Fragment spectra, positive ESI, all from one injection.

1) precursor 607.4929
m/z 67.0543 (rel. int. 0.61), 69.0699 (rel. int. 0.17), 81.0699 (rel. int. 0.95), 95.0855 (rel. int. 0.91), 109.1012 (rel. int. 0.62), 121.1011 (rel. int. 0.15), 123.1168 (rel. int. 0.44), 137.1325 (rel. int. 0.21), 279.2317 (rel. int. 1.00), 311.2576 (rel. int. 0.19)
Tentative composition C37H67O6+. (p = 0.54). Retention time: 567 s.
Assigned peaks: 67.0543: C5H7+; 69.0699: C5H9+; 81.0699: C6H9+; 95.0855: C7H11+; 109.1012: C8H13+; 123.1168: C9H15+; 137.1325: C10H17+; 279.2317: C18H31O2+; 311.2576: C19H35O3+

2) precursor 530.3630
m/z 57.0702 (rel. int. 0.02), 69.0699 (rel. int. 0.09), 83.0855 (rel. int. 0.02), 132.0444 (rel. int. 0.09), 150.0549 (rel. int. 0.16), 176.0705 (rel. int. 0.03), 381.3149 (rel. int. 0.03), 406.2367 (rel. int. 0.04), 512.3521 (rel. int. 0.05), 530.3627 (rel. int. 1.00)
Level 4: C35H48NO3+. Retention time: 579 s.
Assigned peaks: 57.0702: C4H9+; 69.0699: C5H9+; 83.0855: C6H11+; 132.0444: C8H6NO+; 150.0549: C8H8NO2+; 176.0705: C10H10NO2+; 381.3149: C27H41O+; 406.2367: C26H32NO3+; 512.3521: C35H46NO2+ (loss of H2O); 530.3627: precursor

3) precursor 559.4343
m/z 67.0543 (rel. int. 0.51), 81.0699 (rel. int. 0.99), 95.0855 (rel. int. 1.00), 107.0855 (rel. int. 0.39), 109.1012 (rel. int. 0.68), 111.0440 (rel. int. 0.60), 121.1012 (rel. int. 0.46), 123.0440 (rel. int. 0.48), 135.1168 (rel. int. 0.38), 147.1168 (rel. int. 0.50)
Ion formula C35H59O5+; adduct and structure open. (p = 0.99). Retention time: 580 s.
Assigned peaks: 67.0543: C5H7+; 81.0699: C6H9+; 95.0855: C7H11+; 107.0855: C8H11+; 109.1012: C8H13+; 111.0440: C6H7O2+; 123.0440: C7H7O2+; 135.1168: C10H15+; 147.1168: C11H15+

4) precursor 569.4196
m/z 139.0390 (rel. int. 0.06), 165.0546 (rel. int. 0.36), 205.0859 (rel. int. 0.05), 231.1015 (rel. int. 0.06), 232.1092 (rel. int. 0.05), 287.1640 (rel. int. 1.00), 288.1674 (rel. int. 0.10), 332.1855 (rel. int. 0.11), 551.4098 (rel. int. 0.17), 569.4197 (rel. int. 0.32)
Ion formula C36H57O5+; adduct and structure open. (p = 0.93). Retention time: 604 s.
Assigned peaks: 139.0390: C7H7O3+; 165.0546: C9H9O3+; 205.0859: C12H13O3+; 231.1015: C14H15O3+; 287.1640: C18H23O3+; 551.4098: C36H55O4+ (loss of H2O); 569.4197: precursor

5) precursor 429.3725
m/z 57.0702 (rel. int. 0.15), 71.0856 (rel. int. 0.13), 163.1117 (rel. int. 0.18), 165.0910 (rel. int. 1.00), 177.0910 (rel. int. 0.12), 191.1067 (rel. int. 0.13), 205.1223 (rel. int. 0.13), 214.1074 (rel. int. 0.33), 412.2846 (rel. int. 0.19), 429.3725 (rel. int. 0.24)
Ion formula C29H49O2+; adduct and structure open. Class: Prenol lipids. (p = 0.99). Retention time: 606 s.
Possible structures (probability): 0.12 Cc1c(C)c2c(c(C)c1O)C=CC(C)(CCCC(C)CCCC(C)CCCC(C)C)O2 as [M+H]+; 0.09 Tocopherylquinone, CC1=C(C)C(=O)C(CCC(C)(O)CCCC(C)CCCC(C)CCCC(C)C)=C(C)C1=O as [M+H-H2O]+; 0.04 Cc1c(C)c2c(c(C)c1O)CCC(C)(CCCC(C)CCCC(C)CCCC(C)(C)O)O2 as [M+H-H2O]+; 0.03 13-hydroxy-alpha-tocopherol, Cc1c(C)c2c(c(C)c1O)CCC(C)(CCCC(C)CCCC(C)CCCC(C)CO)O2 as [M+H-H2O]+; 0.72 not listed
Assigned peaks: 57.0702: C4H9+; 71.0856: C5H11+; 163.1117: C11H15O+; 165.0910: C10H13O2+; 177.0910: C11H13O2+; 191.1067: C12H15O2+; 205.1223: C13H17O2+; 429.3725: precursor

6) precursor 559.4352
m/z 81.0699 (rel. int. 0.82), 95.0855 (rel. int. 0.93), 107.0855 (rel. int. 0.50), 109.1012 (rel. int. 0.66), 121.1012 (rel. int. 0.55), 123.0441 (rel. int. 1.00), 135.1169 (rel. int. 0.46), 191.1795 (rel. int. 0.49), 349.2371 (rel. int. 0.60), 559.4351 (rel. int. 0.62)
Ion formula C35H59O5+; adduct and structure open. (p = 0.99). Retention time: 615 s.
Assigned peaks: 81.0699: C6H9+; 95.0855: C7H11+; 107.0855: C8H11+; 109.1012: C8H13+; 123.0441: C7H7O2+; 135.1169: C10H15+; 191.1795: C14H23+; 349.2371: C21H33O4+; 559.4351: precursor

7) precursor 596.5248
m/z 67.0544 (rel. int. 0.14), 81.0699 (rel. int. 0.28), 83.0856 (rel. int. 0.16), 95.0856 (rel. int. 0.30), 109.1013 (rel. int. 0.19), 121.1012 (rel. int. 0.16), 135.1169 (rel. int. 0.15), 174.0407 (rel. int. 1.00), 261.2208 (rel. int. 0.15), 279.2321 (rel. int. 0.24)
Ion formula C36H70NO5+; adduct and structure open. Class: Fatty Acyls. (p = 1.00). Retention time: 620 s.
Assigned peaks: 67.0544: C5H7+; 81.0699: C6H9+; 83.0856: C6H11+; 95.0856: C7H11+; 109.1013: C8H13+; 135.1169: C10H15+; 174.0407: C6H8NO5+; 261.2208: C18H29O+; 279.2321: C18H31O2+

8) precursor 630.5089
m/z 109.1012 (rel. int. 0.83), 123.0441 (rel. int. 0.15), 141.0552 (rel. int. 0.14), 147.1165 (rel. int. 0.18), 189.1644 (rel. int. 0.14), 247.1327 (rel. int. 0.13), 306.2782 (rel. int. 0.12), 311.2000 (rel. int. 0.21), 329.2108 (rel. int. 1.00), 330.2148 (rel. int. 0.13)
Tentative composition C39H68NO5+. (p = 0.81). Retention time: 630 s.
Assigned peaks: 109.1012: C8H13+; 123.0441: C7H7O2+; 141.0552: C7H9O3+; 147.1165: C11H15+; 189.1644: C14H21+; 247.1327: C15H19O3+; 306.2782: C20H36NO+; 311.2000: C21H27O2+; 329.2108: C21H29O3+

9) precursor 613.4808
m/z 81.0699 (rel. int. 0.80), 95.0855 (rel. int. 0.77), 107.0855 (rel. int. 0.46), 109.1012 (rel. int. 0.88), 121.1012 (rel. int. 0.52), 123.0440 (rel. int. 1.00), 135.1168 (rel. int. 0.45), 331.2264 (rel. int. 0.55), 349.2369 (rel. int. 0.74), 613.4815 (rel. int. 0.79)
Ion formula C37H66NaO5+; adduct and structure open. This ion alone may not settle the call. (p = 0.94). Retention time: 639 s.
Assigned peaks: 81.0699: C6H9+; 95.0855: C7H11+; 107.0855: C8H11+; 109.1012: C8H13+; 123.0440: C7H7O2+; 135.1168: C10H15+; 331.2264: C21H31O3+; 349.2369: C21H33O4+; 613.4815: precursor

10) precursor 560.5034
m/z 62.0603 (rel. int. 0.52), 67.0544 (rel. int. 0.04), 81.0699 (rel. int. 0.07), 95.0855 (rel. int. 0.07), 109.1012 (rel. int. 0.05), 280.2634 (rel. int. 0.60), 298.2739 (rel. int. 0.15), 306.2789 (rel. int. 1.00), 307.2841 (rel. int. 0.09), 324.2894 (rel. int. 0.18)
Tentative composition C36H66NO3+. (p = 0.59). Retention time: 643 s.
Assigned peaks: 62.0603: C2H8NO+; 67.0544: C5H7+; 81.0699: C6H9+; 95.0855: C7H11+; 109.1012: C8H13+; 280.2634: C18H34NO+; 298.2739: C18H36NO2+; 306.2789: C20H36NO+; 324.2894: C20H38NO2+

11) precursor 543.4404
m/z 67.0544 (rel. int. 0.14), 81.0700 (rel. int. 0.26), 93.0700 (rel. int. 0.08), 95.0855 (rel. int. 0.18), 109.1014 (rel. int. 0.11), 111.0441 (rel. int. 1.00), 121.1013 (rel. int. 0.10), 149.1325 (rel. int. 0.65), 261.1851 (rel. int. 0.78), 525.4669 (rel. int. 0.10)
Tentative composition C35H59O4+. (p = 0.79). Retention time: 645 s.
Assigned peaks: 67.0544: C5H7+; 81.0700: C6H9+; 93.0700: C7H9+; 95.0855: C7H11+; 109.1014: C8H13+; 111.0441: C6H7O2+; 149.1325: C11H17+; 261.1851: C17H25O2+

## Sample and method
Sample origin: Alternaria
Acquired on: Q Exactive
Sample: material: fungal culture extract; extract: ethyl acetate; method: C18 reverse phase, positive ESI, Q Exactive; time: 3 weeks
Project: Chemical and Genetic Fungal Diversity
